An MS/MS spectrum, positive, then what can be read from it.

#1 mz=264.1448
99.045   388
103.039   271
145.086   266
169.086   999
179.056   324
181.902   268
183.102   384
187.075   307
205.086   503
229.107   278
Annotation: The ion is C11H22NO6+. Retention 156 s.
Assigned peaks: 99.045: C5H7O2+ (loss of C6H15NO4); 103.039: C4H7O3+ (loss of C7H15NO3); 145.086: C7H13O3+ (loss of C4H9NO3); 169.086: C9H13O3+ (loss of C2H9NO3); 183.102: C10H15O3+ (loss of CH7NO3); 229.107: C11H17O5+ (loss of H2O + NH3)

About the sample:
Study organism: Cyanobacteria
Instrument: Q Exactive
Study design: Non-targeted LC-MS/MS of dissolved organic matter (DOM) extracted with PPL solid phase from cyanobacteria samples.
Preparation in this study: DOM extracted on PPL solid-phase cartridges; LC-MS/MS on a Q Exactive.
Material: dissolved organic matter PPL extract
Extract: PPL solid phase extraction
Data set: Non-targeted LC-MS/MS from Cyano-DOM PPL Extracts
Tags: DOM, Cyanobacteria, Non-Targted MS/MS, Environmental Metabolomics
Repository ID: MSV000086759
